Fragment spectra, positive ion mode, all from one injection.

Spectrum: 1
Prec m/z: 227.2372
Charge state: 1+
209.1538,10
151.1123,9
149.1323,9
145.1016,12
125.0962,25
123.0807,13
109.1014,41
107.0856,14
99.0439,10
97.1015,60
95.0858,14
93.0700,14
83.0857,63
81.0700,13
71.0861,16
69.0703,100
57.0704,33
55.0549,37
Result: Ion C15H31O+, likely [M+H]+ of C15H30O; structure open. Retention time: 16 s.
Peak assignments: 55.0549: C4H7+; 57.0704: C4H9+; 69.0703: C5H9+; 71.0861: C5H11+; 81.0700: C6H9+; 83.0857: C6H11+; 95.0858: C7H11+; 97.1015: C7H13+; 109.1014: C8H13+

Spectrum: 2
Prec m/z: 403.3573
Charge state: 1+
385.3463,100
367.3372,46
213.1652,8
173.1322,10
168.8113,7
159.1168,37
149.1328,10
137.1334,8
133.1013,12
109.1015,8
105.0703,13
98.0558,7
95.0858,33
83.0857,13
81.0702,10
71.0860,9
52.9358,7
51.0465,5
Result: Ion C27H47O2+, likely [M+H]+ of C27H46O2; structure open. Retention time: 31 s.
Ranked candidates for C27H46O2 [M+H]+: CC(C)CCCC(C)C1CCC2C3CC4OC45CC(O)CCC5(C)C3CCC12C (23%); 4beta-hydroxy-cholesterol (LMST01010014), CC(C)CCCC(C)C1CCC2C3CC=C4C(O)C(O)CCC4(C)C3CCC12C (12%); 5Alpha-Cholestan-3Beta-Ol-6-One, CC(C)CCCC(C)C1CCC2C3CC(=O)C4CC(O)CCC4(C)C3CCC12C (7%); CC(C)CCCC(C)C1CC(O)C2C3=C(CCC12C)C1(C)CCC(O)CC1CC3 (5%); CC(C)CCCC(C)C1CCC2C3CC(=O)C4CCC(O)CC4(C)C3CCC12C (3%); other (50%)
Peak assignments: 71.0860: C5H11+; 81.0702: C6H9+; 83.0857: C6H11+; 95.0858: C7H11+; 105.0703: C8H9+; 109.1015: C8H13+; 137.1334: C10H17+; 149.1328: C11H17+; 159.1168: C12H15+; 173.1322: C13H17+; 213.1652: C16H21+; 367.3372: C27H43+ loss of 2 H2O; 385.3463: C27H45O+ loss of H2O

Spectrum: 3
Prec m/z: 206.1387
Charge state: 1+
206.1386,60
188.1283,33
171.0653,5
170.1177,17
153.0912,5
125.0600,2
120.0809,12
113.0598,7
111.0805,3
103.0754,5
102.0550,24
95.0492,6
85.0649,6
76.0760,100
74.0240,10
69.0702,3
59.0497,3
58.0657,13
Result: [M+H]+ of Dexpanthenol (C9H19NO4); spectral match. CC(C)(CO)C(O)C(=O)NCCCO. Retention time: 35 s.
Peak assignments: 58.0657: C3H8N+; 59.0497: C3H7O+; 69.0702: C5H9+; 74.0240: C2H4NO2+; 76.0760: C3H10NO+; 85.0649: C5H9O+; 95.0492: C6H7O+; 102.0550: C4H8NO2+ (piece *C(=O)NCCCO); 103.0754: C5H11O2+ (piece *C(O)C(C)(C)CO); 113.0598: C6H9O2+ loss of C3H11NO2; 170.1177: C9H16NO2+ loss of 2 H2O; 188.1283: C9H18NO3+ loss of H2O; 206.1386: C9H20NO4+ precursor

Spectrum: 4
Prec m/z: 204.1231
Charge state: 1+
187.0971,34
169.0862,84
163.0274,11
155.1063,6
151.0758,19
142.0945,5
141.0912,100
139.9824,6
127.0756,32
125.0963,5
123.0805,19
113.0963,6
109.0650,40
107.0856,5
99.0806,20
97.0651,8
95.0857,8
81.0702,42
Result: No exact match. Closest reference: gamma-Octanolactone, CCCCC1CCC(=O)O1 ([M+NH4]+ 160.1332), shifted by +43.9898 (+CO2). (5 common, 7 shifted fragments) Formula C9H14O4, [M+NH4]+. The scaffold is a hypothesis. Retention time: 52 s.
Peak assignments: 81.0702: C6H9+; 107.0856: C8H11+ loss of CH7NO4; 127.0756: C7H11O2+ loss of C2H7NO2; 141.0912: C8H13O2+ loss of CH5NO2; 151.0758: C9H11O2+ loss of 2 H2O + NH3; 169.0862: C9H13O3+ loss of H2O + NH3; 187.0971: C9H15O4+ loss of NH3

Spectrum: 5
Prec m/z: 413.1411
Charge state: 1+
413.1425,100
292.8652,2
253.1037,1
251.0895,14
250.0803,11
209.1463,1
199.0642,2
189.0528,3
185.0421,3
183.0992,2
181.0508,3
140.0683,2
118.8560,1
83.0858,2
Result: Ion C17H26NaO10+, likely [M+Na]+ of C17H26O10; structure open. Retention time: 52 s.
Ranked candidates for C17H26O10 [M+Na]+: COc1cc(CC(O)CO)cc(OC)c1OC1OC(CO)C(O)C(O)C1O (48%); other (52%)
Peak assignments: 83.0858: C6H11+; 181.0508: C9H9O4+; 183.0992: C8H16NaO3+; 185.0421: C6H10NaO5+; 189.0528: C9H10NaO3+; 250.0803: C11H15NaO5+•; 251.0895: C11H16NaO5+; 253.1037: C11H18NaO5+; 413.1425: C17H26NaO10+ precursor

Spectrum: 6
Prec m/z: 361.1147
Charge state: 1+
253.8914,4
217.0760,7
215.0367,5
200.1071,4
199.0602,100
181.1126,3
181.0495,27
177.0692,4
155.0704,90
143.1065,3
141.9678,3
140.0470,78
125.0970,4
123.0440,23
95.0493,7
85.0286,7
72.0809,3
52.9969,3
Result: Ion C15H21O10+, likely [M+H]+ of C15H20O10; structure open. Likely class: Tannins. Retention time: 54 s.
Ranked candidates for C15H20O10 [M+H]+: Benzoic acid + 1O, 2MeO, O-Hex, COc1cc(C(=O)OC2OC(CO)C(O)C(O)C2O)cc(OC)c1O (29%); Glucosyringic acid, COc1cc(C(=O)O)cc(OC)c1OC1OC(CO)C(O)C(O)C1O (13%); other (58%)
Peak assignments: 85.0286: C4H5O2+; 95.0493: C6H7O+; 123.0440: C7H7O2+; 140.0470: C7H8O3+•; 155.0704: C8H11O3+; 181.0495: C9H9O4+; 199.0602: C9H11O5+

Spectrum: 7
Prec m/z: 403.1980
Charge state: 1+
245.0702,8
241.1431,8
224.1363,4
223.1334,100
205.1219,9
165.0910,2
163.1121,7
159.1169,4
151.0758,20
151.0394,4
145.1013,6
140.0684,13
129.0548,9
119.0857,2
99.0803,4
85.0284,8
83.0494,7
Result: Ion C19H31O9+, likely [M+H]+ of C19H30O9; structure open. Retention time: 61 s.
Peak assignments: 83.0494: C5H7O+; 85.0284: C4H5O2+; 129.0548: C6H9O3+; 145.1013: C11H13+; 151.0758: C9H11O2+; 159.1169: C12H15+; 163.1121: C11H15O+; 205.1219: C13H17O2+; 223.1334: C13H19O3+; 241.1431: C13H21O4+

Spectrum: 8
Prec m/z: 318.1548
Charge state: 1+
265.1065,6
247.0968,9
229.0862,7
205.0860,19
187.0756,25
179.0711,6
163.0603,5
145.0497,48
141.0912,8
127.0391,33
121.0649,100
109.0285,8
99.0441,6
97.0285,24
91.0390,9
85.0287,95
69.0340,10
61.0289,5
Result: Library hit: Salidroside; C14H20O7; [M+NH4]+; OCC1OC(OCCc2ccc(O)cc2)C(O)C(O)C1O. Alternative with the same formula: 2-[4-(2-hydroxyethyl)phenoxy]-6-(hydroxymethyl)oxane-3,4,5-triol (OCCc1ccc(OC2OC(CO)C(O)C(O)C2O)cc1). Retention time: 65 s.
Peak assignments: 61.0289: C2H5O2+; 69.0340: C4H5O+; 85.0287: C4H5O2+; 91.0390: C3H7O3+; 97.0285: C5H5O2+; 99.0441: C5H7O2+; 109.0285: C6H5O2+; 121.0649: C8H9O+; 127.0391: C6H7O3+; 145.0497: C6H9O4+; 163.0603: C6H11O5+; 187.0756: C12H11O2+; 205.0860: C12H13O3+; 229.0862: C14H13O3+ loss of H11NO4; 247.0968: C14H15O4+ loss of H9NO3

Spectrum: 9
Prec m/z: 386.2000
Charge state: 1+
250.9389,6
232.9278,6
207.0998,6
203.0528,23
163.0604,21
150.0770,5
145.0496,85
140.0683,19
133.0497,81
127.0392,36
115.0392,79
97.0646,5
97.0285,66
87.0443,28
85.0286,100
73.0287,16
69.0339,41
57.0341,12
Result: Ion C15H32NO10+, likely [M+NH4]+ of C15H28O10; structure open. Retention time: 83 s.
Ranked candidates for C15H28O10 [M+NH4]+: CCCCOC1OC(COC2OCC(O)C(O)C2O)C(O)C(O)C1O (in silico) (7%); CCC(C)OC1OC(COC2OCC(O)C(O)C2O)C(O)C(O)C1O (in silico) (5%); CC(C)COC1OC(COC2OCC(O)C(O)C2O)C(O)C(O)C1O (in silico) (4%); other (84%)
Peak assignments: 57.0341: C3H5O+; 69.0339: C4H5O+; 73.0287: C3H5O2+; 85.0286: C4H5O2+; 87.0443: C4H7O2+; 97.0285: C5H5O2+; 97.0646: C6H9O+; 115.0392: C5H7O3+; 127.0392: C6H7O3+; 133.0497: C5H9O4+; 145.0496: C6H9O4+; 150.0770: C5H12NO4+; 163.0604: C6H11O5+

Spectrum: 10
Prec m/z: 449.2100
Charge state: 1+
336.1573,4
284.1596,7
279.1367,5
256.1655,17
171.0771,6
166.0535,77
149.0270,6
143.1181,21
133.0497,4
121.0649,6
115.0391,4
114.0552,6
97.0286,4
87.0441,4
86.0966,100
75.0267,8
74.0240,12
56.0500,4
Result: Ion C18H33N4O7S+, likely [M+H]+ of C18H32N4O7S; structure open. Retention time: 94 s.
Ranked candidates for C18H32N4O7S [M+H]+: CC(=O)NC(C)C(=O)NCC(=O)NC(CC(C)C)C(=O)NC(CCS(C)=O)C(=O)O (in silico) (6%); CCC(C)C(NC(=O)CNC(=O)C(C)NC(C)=O)C(=O)NC(CCS(C)=O)C(=O)O (in silico) (4%); other (90%)
Peak assignments: 74.0240: C2H4NO2+; 75.0267: C3H7S+; 86.0966: C5H12N+; 97.0286: C5H5O2+; 114.0552: C5H8NO2+; 121.0649: C8H9O+; 143.1181: C7H15N2O+; 149.0270: C5H9O3S+; 166.0535: C5H12NO3S+; 171.0771: C7H11N2O3+; 256.1655: C12H22N3O3+; 279.1367: C11H23N2O4S+; 284.1596: C13H22N3O4+

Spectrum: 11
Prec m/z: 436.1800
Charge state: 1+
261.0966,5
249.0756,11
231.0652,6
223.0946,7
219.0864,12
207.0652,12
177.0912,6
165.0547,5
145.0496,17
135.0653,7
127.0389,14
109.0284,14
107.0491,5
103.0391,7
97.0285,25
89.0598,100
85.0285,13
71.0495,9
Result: Ion C18H30NO11+, likely [M+NH4]+ of C18H26O11; structure open. Retention time: 95 s.
Peak assignments: 71.0495: C4H7O+; 85.0285: C4H5O2+; 89.0598: C4H9O2+; 97.0285: C5H5O2+; 103.0391: C4H7O3+; 107.0491: C7H7O+; 109.0284: C6H5O2+; 127.0389: C6H7O3+; 135.0653: C5H11O4+; 145.0496: C6H9O4+; 165.0547: C9H9O3+; 177.0912: C11H13O2+; 207.0652: C11H11O4+; 219.0864: C9H15O6+; 231.0652: C13H11O4+; 261.0966: C11H17O7+

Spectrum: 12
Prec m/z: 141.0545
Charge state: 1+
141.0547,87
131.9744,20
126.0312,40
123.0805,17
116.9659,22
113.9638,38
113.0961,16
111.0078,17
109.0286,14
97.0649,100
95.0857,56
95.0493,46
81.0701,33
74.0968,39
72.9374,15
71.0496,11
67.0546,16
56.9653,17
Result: Ion C7H9O3+, likely [M+H]+ of C7H8O3; structure open. Retention time: 98 s.
Peak assignments: 67.0546: C5H7+ loss of C2H2O3; 71.0496: C4H7O+ loss of C3H2O2; 95.0493: C6H7O+ loss of CH2O2; 97.0649: C6H9O+ loss of CO2; 109.0286: C6H5O2+ loss of CH4O; 111.0078: C5H3O3+ loss of C2H6; 126.0312: C6H6O3+•; 141.0547: C7H9O3+ precursor

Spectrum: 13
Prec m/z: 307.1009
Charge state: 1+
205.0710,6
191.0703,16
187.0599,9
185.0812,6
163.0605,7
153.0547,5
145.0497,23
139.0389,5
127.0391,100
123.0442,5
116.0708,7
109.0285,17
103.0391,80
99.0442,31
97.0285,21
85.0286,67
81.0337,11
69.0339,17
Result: Composition C12H19O9+; not identified further. Retention time: 102 s.
Ranked candidates: CC(O)(CC(=O)O)CC(=O)OCC1OC(O)C(O)C(O)C1O as [M+H-H2O]+ (30%); OCC1=CC(O)C(O)C(OC2C(CO)OC(O)C(O)C2O)O1 as [M+H-H2O]+ (4%); CC(=O)OCC1OC(OC2COC(=O)C2)C(O)C(O)C1O as [M+H]+ (in silico) (4%); other (62%)
Peak assignments: 69.0339: C4H5O+; 81.0337: C5H5O+; 85.0286: C4H5O2+; 97.0285: C5H5O2+; 99.0442: C5H7O2+; 103.0391: C4H7O3+; 109.0285: C6H5O2+; 123.0442: C7H7O2+; 127.0391: C6H7O3+; 139.0389: C7H7O3+; 145.0497: C6H9O4+; 153.0547: C8H9O3+; 163.0605: C6H11O5+; 185.0812: C9H13O4+; 187.0599: C8H11O5+; 191.0703: C11H11O3+; 205.0710: C8H13O6+

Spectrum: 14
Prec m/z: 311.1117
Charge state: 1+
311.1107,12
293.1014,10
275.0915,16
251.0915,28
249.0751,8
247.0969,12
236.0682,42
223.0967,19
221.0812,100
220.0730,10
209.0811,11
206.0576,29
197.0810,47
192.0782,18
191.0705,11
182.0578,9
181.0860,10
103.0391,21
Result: Composition C15H19O7+; not identified further. Retention time: 108 s.
Peak assignments: 103.0391: C4H7O3+; 181.0860: C10H13O3+; 191.0705: C11H11O3+; 192.0782: C11H12O3+•; 197.0810: C10H13O4+; 206.0576: C11H10O4+•; 209.0811: C11H13O4+; 220.0730: C12H12O4+•; 221.0812: C12H13O4+ loss of C3H6O3; 223.0967: C12H15O4+ loss of C3H4O3; 236.0682: C12H12O5+•; 247.0969: C14H15O4+ loss of CH2O2 + H2O; 249.0751: C13H13O5+ loss of C2H6O2; 251.0915: C13H15O5+ loss of C2H4O2; 275.0915: C15H15O5+ loss of 2 H2O; 293.1014: C15H17O6+ loss of H2O; 311.1107: C15H19O7+ precursor

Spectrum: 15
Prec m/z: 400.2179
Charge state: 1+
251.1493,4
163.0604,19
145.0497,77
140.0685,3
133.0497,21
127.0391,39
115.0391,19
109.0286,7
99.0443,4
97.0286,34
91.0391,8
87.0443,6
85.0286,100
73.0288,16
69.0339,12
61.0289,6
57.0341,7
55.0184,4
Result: Ion C16H34NO10+, likely [M+NH4]+ of C16H30O10; structure open. Retention time: 115 s.
Ranked candidates for C16H30O10 [M+NH4]+: CC(C)CCOC1OC(COC2OCC(O)C(O)C2O)C(O)C(O)C1O (10%); CCCCCOC1OC(COC2OCC(O)C(O)C2O)C(O)C(O)C1O (in silico) (8%); other (82%)
Peak assignments: 57.0341: C3H5O+; 61.0289: C2H5O2+; 69.0339: C4H5O+; 73.0288: C3H5O2+; 85.0286: C4H5O2+; 87.0443: C4H7O2+; 91.0391: C3H7O3+; 97.0286: C5H5O2+; 109.0286: C6H5O2+; 115.0391: C5H7O3+; 127.0391: C6H7O3+; 133.0497: C5H9O4+; 145.0497: C6H9O4+; 163.0604: C6H11O5+; 251.1493: C11H23O6+

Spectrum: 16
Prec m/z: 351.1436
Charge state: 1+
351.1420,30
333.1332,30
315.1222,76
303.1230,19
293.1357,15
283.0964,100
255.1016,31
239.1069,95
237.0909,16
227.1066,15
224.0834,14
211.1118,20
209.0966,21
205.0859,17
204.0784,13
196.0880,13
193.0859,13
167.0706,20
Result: Formula only (level 4): C18H22O7, [M+H]+. Retention time: 116 s.
Peak assignments: 167.0706: C9H11O3+; 193.0859: C11H13O3+; 196.0880: C14H12O+•; 204.0784: C12H12O3+•; 205.0859: C12H13O3+; 209.0966: C15H13O+; 211.1118: C15H15O+; 224.0834: C15H12O2+•; 227.1066: C15H15O2+; 237.0909: C16H13O2+; 239.1069: C16H15O2+; 255.1016: C16H15O3+ loss of C2H8O4; 283.0964: C17H15O4+ loss of CH8O3; 303.1230: C17H19O5+ loss of CH4O2; 315.1222: C18H19O5+ loss of 2 H2O; 333.1332: C18H21O6+ loss of H2O; 351.1420: C18H23O7+ precursor

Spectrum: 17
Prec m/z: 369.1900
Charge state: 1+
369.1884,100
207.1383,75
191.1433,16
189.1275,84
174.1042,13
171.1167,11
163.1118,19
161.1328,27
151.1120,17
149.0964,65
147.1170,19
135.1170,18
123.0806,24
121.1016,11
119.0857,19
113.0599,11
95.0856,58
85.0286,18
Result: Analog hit: a known compound | CC1=C(CCC(C)OC2OC(CO)C(O)C(O)C2O)C(C)(C)CC(=O)C1 | [M+H]+ | delta -4.0313 | -H4. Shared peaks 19, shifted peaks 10. Ion C19H29O7+, neutral C19H28O7. The scaffold is a hypothesis. Retention time: 117 s.
Peak assignments: 85.0286: C4H5O2+; 95.0856: C7H11+; 119.0857: C9H11+; 135.1170: C10H15+; 147.1170: C11H15+; 149.0964: C10H13O+; 151.1120: C10H15O+; 161.1328: C12H17+; 171.1167: C13H15+; 189.1275: C13H17O+; 207.1383: C13H19O2+; 369.1884: C19H29O7+ precursor

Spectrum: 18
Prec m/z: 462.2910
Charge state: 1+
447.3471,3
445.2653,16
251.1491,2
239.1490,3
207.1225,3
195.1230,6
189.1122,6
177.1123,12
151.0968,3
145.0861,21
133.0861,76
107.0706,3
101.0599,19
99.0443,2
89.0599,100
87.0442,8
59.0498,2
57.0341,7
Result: Level 3: related to the [M+NH4]+ ion of undecaethylene glycol, OCCOCCOCCOCCOCCOCCOCCOCCOCCOCCOCCO, with -C3H6O (-58.0419 Da). 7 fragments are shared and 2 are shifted. Likely C19H40O11, observed as [M+NH4]+. The scaffold is a hypothesis. Retention time: 119 s.
Peak assignments: 87.0442: C4H7O2+; 89.0599: C4H9O2+; 177.1123: C8H17O4+; 445.2653: C19H41O11+ loss of NH3

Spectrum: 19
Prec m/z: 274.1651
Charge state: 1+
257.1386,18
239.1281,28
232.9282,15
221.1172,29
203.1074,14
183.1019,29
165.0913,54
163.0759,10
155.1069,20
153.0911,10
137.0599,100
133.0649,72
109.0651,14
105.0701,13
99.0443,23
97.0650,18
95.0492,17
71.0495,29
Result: Composition C13H24NO5+; not identified further. Retention time: 122 s.
Peak assignments: 71.0495: C4H7O+; 95.0492: C6H7O+; 97.0650: C6H9O+; 99.0443: C5H7O2+; 105.0701: C8H9+; 109.0651: C7H9O+; 133.0649: C9H9O+; 137.0599: C8H9O2+; 153.0911: C9H13O2+; 155.1069: C9H15O2+; 163.0759: C10H11O2+; 165.0913: C10H13O2+; 183.1019: C10H15O3+ loss of C3H9NO2; 203.1074: C13H15O2+ loss of H9NO3; 221.1172: C13H17O3+ loss of 2 H2O + NH3; 239.1281: C13H19O4+ loss of H2O + NH3; 257.1386: C13H21O5+ loss of NH3

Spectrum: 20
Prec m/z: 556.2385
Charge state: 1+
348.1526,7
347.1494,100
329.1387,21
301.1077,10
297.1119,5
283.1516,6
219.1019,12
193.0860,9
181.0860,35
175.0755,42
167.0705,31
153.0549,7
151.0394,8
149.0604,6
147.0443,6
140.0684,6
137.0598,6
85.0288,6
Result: Ion C26H38NO12+, likely [M+NH4]+ of C26H34O12; structure open. Likely class: 2-arylbenzofuran flavonoids. Retention time: 125 s.
Peak assignments: 85.0288: C4H5O2+; 137.0598: C8H9O2+; 147.0443: C9H7O2+; 149.0604: C9H9O2+; 151.0394: C8H7O3+; 153.0549: C8H9O3+; 167.0705: C9H11O3+; 175.0755: C11H11O2+; 181.0860: C10H13O3+; 193.0860: C11H13O3+; 219.1019: C13H15O3+; 297.1119: C18H17O4+; 301.1077: C17H17O5+; 329.1387: C19H21O5+; 347.1494: C19H23O6+

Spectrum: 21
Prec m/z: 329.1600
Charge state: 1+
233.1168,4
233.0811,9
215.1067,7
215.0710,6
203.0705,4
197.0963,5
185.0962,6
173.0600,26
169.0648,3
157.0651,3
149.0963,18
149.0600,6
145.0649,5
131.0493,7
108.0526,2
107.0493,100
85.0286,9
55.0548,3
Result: Ion C16H25O7+, likely [M+H]+ of C16H24O7; structure open. Retention time: 128 s.
Ranked candidates for C16H24O7 [M+H]+: Rhododendrin, CC(CCc1ccc(O)cc1)OC1OC(CO)C(O)C(O)C1O (47%); CC(O)CCc1ccc(OC2OC(CO)C(O)C(O)C2O)cc1 (10%); other (43%)
Peak assignments: 85.0286: C4H5O2+; 107.0493: C7H7O+; 131.0493: C9H7O+; 145.0649: C10H9O+; 149.0600: C9H9O2+; 149.0963: C10H13O+; 173.0600: C11H9O2+; 185.0962: C13H13O+; 197.0963: C14H13O+; 215.0710: C13H11O3+; 215.1067: C14H15O2+; 233.0811: C13H13O4+ loss of C3H12O3

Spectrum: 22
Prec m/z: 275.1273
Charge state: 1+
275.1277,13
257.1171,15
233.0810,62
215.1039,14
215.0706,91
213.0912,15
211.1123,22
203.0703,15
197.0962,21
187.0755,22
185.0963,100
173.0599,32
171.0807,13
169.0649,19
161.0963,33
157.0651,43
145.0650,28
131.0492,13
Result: Composition C16H19O4+; not identified further. Retention time: 130 s.
Peak assignments: 131.0492: C9H7O+; 145.0650: C10H9O+; 157.0651: C11H9O+; 161.0963: C11H13O+; 169.0649: C12H9O+; 171.0807: C12H11O+; 173.0599: C11H9O2+; 185.0963: C13H13O+ loss of C3H6O3; 187.0755: C12H11O2+ loss of C4H8O2; 197.0962: C14H13O+ loss of C2H6O3; 203.0703: C12H11O3+ loss of C4H8O; 211.1123: C15H15O+ loss of CH2O2 + H2O; 213.0912: C14H13O2+ loss of C2H6O2; 215.0706: C13H11O3+ loss of C3H8O; 233.0810: C13H13O4+ loss of C3H6; 257.1171: C16H17O3+ loss of H2O; 275.1277: C16H19O4+ precursor

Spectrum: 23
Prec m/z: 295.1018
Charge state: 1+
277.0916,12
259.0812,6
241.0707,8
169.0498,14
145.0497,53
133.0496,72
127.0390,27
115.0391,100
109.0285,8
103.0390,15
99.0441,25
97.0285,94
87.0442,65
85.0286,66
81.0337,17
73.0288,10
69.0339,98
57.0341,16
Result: Composition C11H19O9+; not identified further. Retention time: 130 s.
Peak assignments: 57.0341: C3H5O+; 69.0339: C4H5O+; 73.0288: C3H5O2+; 81.0337: C5H5O+; 85.0286: C4H5O2+; 87.0442: C4H7O2+; 97.0285: C5H5O2+; 99.0441: C5H7O2+; 103.0390: C4H7O3+; 109.0285: C6H5O2+; 115.0391: C5H7O3+; 127.0390: C6H7O3+; 133.0496: C5H9O4+; 145.0497: C6H9O4+; 169.0498: C8H9O4+; 241.0707: C11H13O6+ loss of 3 H2O; 259.0812: C11H15O7+ loss of 2 H2O; 277.0916: C11H17O8+ loss of H2O

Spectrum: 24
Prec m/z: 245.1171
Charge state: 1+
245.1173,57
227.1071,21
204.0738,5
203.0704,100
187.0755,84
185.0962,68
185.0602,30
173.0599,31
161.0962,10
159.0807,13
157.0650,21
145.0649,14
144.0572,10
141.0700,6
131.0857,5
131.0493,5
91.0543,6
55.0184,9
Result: Composition C15H17O3+; not identified further. Retention time: 130 s.
Peak assignments: 55.0184: C3H3O+; 91.0543: C7H7+; 131.0493: C9H7O+; 131.0857: C10H11+; 141.0700: C11H9+; 145.0649: C10H9O+; 157.0650: C11H9O+ loss of C4H8O2; 159.0807: C11H11O+ loss of C4H6O2; 161.0962: C11H13O+ loss of C4H4O2; 173.0599: C11H9O2+ loss of C4H8O; 185.0602: C12H9O2+ loss of C3H8O; 185.0962: C13H13O+ loss of C2H4O2; 187.0755: C12H11O2+ loss of C3H6O; 203.0704: C12H11O3+ loss of C3H6; 227.1071: C15H15O2+ loss of H2O; 245.1173: C15H17O3+ precursor

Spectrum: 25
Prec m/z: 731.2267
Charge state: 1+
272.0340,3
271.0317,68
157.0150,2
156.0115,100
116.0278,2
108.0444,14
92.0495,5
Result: Level 4: C26H42N4O18S | [M+H]+. Retention time: 131 s.
Peak assignments: 92.0495: C6H6N+; 108.0444: C6H6NO+; 156.0115: C6H6NO2S+

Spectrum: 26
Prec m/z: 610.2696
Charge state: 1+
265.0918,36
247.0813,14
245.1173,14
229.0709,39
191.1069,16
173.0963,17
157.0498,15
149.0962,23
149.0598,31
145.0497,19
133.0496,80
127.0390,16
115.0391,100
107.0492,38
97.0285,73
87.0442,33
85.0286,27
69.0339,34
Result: Ion C26H44NO15+, likely [M+NH4]+ of C26H40O15; structure open. Retention time: 131 s.
Peak assignments: 69.0339: C4H5O+; 85.0286: C4H5O2+; 87.0442: C4H7O2+; 97.0285: C5H5O2+; 107.0492: C7H7O+; 115.0391: C5H7O3+; 127.0390: C6H7O3+; 133.0496: C5H9O4+; 145.0497: C6H9O4+; 149.0598: C9H9O2+; 149.0962: C10H13O+; 157.0498: C7H9O4+; 173.0963: C12H13O+; 191.1069: C12H15O2+; 229.0709: C10H13O6+; 245.1173: C15H17O3+; 247.0813: C10H15O7+; 265.0918: C10H17O8+

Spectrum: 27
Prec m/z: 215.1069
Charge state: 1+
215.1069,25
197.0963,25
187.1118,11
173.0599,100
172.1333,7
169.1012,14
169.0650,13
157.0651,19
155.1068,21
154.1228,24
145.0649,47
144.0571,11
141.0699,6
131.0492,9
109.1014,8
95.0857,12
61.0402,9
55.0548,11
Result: Composition C14H15O2+; not identified further. Retention time: 131 s.
Peak assignments: 55.0548: C4H7+; 95.0857: C7H11+; 131.0492: C9H7O+ loss of C5H8O; 141.0699: C11H9+ loss of C3H6O2; 144.0571: C10H8O+•; 145.0649: C10H9O+ loss of C4H6O; 157.0651: C11H9O+ loss of C3H6O; 169.0650: C12H9O+ loss of C2H6O; 169.1012: C13H13+ loss of CH2O2; 173.0599: C11H9O2+ loss of C3H6; 187.1118: C13H15O+ loss of CO; 197.0963: C14H13O+ loss of H2O; 215.1069: C14H15O2+ precursor

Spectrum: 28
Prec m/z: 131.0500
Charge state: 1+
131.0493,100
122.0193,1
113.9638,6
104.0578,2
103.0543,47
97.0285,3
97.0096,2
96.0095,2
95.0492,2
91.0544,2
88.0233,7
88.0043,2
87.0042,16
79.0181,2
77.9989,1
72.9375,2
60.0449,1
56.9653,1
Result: Composition C9H7O+; not identified further. Retention time: 131 s.
Ranked candidates for C9H8O2 [M+H-H2O]+: Cinnamic acid, O=C(O)C=Cc1ccccc1 (36%); other (64%)
Peak assignments: 103.0543: C8H7+ loss of CO; 131.0493: C9H7O+ precursor

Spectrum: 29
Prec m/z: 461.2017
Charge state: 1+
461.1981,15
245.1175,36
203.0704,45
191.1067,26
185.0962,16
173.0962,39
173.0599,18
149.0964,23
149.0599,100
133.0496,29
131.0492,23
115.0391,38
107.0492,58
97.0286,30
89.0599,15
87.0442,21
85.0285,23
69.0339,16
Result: Level 2: C21H32O11 | [M+H]+ | CC(CCc1ccc(O)cc1)OC1OC(COC2OCC(O)(CO)C2O)C(O)C(O)C1O No standard was run, so an isomer is possible. Retention time: 131 s.
Peak assignments: 69.0339: C4H5O+; 85.0285: C4H5O2+; 87.0442: C4H7O2+; 89.0599: C4H9O2+; 97.0286: C5H5O2+; 107.0492: C7H7O+; 115.0391: C5H7O3+; 131.0492: C9H7O+; 133.0496: C5H9O4+; 149.0599: C9H9O2+; 149.0964: C10H13O+; 173.0599: C11H9O2+; 173.0962: C12H13O+; 185.0962: C13H13O+; 191.1067: C12H15O2+; 203.0704: C12H11O3+; 245.1175: C15H17O3+; 461.1981: C21H33O11+ precursor

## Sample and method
Source: Homo sapiens
MS platform: Q Exactive
Preparation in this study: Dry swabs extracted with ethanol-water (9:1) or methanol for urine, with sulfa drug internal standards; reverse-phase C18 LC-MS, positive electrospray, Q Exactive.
Material: nasal cavity
Extract: ethanol-water (9:1)
Method: C18 positive ESI, Q Exactive
Clinical group: healthy
Data set: Amerindians UrbanizationGradient
